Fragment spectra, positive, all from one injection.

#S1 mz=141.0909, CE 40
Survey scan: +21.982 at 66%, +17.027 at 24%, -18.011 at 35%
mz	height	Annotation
67.054	21.48	C5H7+ loss of C3H6O2
78.892	21.40
95.085	100.00	C7H11+ loss of CH2O2
141.091	31.27	precursor
What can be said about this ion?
Ion formula C8H13O2+; adduct and structure open. Retention 25.7 min.

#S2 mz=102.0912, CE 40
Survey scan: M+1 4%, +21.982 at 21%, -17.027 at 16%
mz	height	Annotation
56.050	3.94	C3H6N+ loss of C2H6O
57.045	7.78
57.070	2.00	C4H9+ loss of CH3NO
58.065	3.11	C3H8N+ loss of C2H4O
59.060	2.96
60.045	6.84	C2H6NO+ loss of C3H6
60.081	3.32	C3H10N+ loss of C2H2O
61.040	2.75
74.060	25.51	C3H8NO+ loss of C2H4
74.096	6.49	C4H12N+ loss of CO
84.044	3.77
102.091	100.00	precursor
Identity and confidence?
Ion formula C5H12NO+; adduct and structure open. Likely class: Carboxylic acids and derivatives. Retention 25.7 min.

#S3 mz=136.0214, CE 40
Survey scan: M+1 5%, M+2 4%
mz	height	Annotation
109.010	3.17	C6H5S+ loss of HCN
118.065	0.77
119.035	1.76
136.021	100.00	precursor
What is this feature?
Ion formula C7H6NS+; adduct and structure open. Retention 25.6 min.

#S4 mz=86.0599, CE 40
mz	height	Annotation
69.033	6.38	C4H5O+ loss of NH3
69.057	0.78
86.060	100.00	precursor
What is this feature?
Ion formula C4H8NO+; adduct and structure open. May be an in-source fragment. Retention 25.6 min.

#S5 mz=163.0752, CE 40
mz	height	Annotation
55.054	7.96	C4H7+
57.070	17.99
77.039	3.60
89.060	16.71
91.054	3.39
95.049	8.12	C6H7O+ loss of C4H4O
101.096	5.29
105.033	100.00	C7H5O+ loss of C3H6O
107.070	4.55
107.086	9.70	C8H11+ loss of C2O2
117.070	5.96	C9H9+ loss of CH2O2
133.029	6.68	C8H5O2+ loss of C2H6
135.044	5.54	C8H7O2+ loss of C2H4
145.065	9.66	C10H9O+ loss of H2O
163.075	34.91	precursor
What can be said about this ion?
Ion formula C10H11O2+; adduct and structure open. Retention 25.7 min.
Possible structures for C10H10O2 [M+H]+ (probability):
- Benzoylacetone, CC(=O)CC(=O)c1ccccc1 28%
- Allyl benzoate, C=CCOC(=O)c1ccccc1 10%
- other 62%

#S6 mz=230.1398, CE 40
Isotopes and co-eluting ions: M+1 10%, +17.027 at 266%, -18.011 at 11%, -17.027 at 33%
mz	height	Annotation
58.065	3.86	C3H8N+
107.060	3.16	C6H7N2+
124.087	2.53	C6H10N3+
148.087	34.11	C8H10N3+ loss of C4H6N2
172.087	2.08	C10H10N3+ loss of C2H6N2
230.140	100.00	precursor
Which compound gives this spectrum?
Ion formula C12H16N5+; adduct and structure open. Retention 25.6 min.

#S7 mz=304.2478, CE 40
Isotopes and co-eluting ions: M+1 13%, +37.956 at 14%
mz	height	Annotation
69.070	61.91	C5H9+
91.054	8.11	C7H7+
111.117	100.00	C8H15+
182.898	6.28
199.169	30.96	C12H23O2+
What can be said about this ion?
Ion formula C16H34NO4+; adduct and structure open. Likely class: Carboxylic acids and derivatives. Retention 25.7 min.

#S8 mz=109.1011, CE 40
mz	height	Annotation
55.024	5.84
61.981	5.54
65.039	6.35	C5H5+ loss of C3H8
67.054	80.94	C5H7+ loss of C3H6
69.070	5.04	C5H9+ loss of C3H4
73.878	5.48
79.054	13.42	C6H7+ loss of C2H6
81.070	39.25	C6H9+ loss of C2H4
91.054	9.45
94.041	6.51
107.049	5.21
109.101	100.00	precursor
What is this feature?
Ion formula C8H13+; adduct and structure open. Retention 25.6 min.

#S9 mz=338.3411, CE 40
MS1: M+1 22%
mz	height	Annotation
55.054	15.93	C4H7+
57.070	17.35	C4H9+
67.054	5.51
69.070	29.17	C5H9+
71.085	13.96	C5H11+
81.070	13.71	C6H9+
83.085	27.17	C6H11+
85.101	8.34
93.070	10.50	C7H9+
95.085	12.49	C7H11+
97.101	18.74	C7H13+
100.075	7.30	C5H10NO+
107.086	8.25	C8H11+
111.080	7.79
111.116	8.16	C8H15+
114.091	8.59	C6H12NO+
121.101	8.44	C9H13+
135.116	6.19	C10H15+
149.132	5.80	C11H17+
303.304	12.88	C22H39+ loss of H2O + NH3
321.315	23.58	C22H41O+ loss of NH3
338.341	100.00	precursor
What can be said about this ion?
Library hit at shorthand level: FA 22:1 amide | C22H43NO | [M+H]+. Double-bond position and branching are not determined. Belongs to fatty acid amide. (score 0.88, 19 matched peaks). Retention 25.6 min.

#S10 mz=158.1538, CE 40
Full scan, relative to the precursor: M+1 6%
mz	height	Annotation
57.070	8.79	C4H9+
58.065	6.02	C3H8N+
59.049	1.55	C3H7O+ loss of C6H13N
60.044	2.79	C2H6NO+ loss of C7H14
60.910	1.13
69.033	2.47	C4H5O+ loss of C5H15N
70.029	2.58
75.935	1.64
88.039	20.67
98.949	1.49
99.007	3.28
102.091	29.42	C5H12NO+ loss of C4H8
112.075	13.92
116.034	1.37
116.962	2.45
130.050	1.38
158.154	100.00	precursor
Identity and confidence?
Ion formula C9H20NO+; adduct and structure open. Retention 25.6 min.
Possible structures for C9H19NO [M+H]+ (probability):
- N,N-dibutylformamide, CCCCN(C=O)CCCC 12%
- other 88%

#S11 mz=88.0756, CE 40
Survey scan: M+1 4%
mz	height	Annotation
53.976	5.78
55.054	6.96
60.044	6.57	C2H6NO+ loss of C2H4
60.917	5.65
71.068	17.36
72.044	100.00	C3H6NO+ loss of CH4
72.081	29.08
Best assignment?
Ion formula C4H10NO+; adduct and structure open. May be an in-source fragment. Retention 25.7 min.

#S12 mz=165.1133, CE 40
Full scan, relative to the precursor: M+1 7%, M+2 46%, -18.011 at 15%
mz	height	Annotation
59.049	4.54
59.060	7.40	C2H7N2+
66.034	7.41	C4H4N+ loss of C4H9N3
67.054	4.19	C5H7+ loss of C3H6N4
81.070	4.21	C6H9+ loss of C2H4N4
83.060	77.64	C4H7N2+ loss of C4H6N2
84.945	4.67
95.049	5.00
95.085	5.68
97.089	6.15
101.948	8.78
102.956	6.33
103.964	5.52
107.060	6.88	C6H7N2+ loss of C2H6N2
111.957	10.38
119.086	8.37
124.087	28.96	C6H10N3+ loss of C2H3N
137.060	5.22
147.080	4.78
148.087	41.21	C8H10N3+ loss of NH3
155.971	4.20
165.114	100.00	precursor
What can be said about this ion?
Ion formula C8H13N4+; adduct and structure open. Retention 25.7 min.

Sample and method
Mass spectrometer: Thermo Q Exactive HF-X Orbitrap
Method: data-dependent MS/MS, positive mode
Run type: pooled QC
Run details: material: Brain; chromatography: HILIC; SeQuant ZIC- pHILIC (150 x 2.1mm,5um)
Title: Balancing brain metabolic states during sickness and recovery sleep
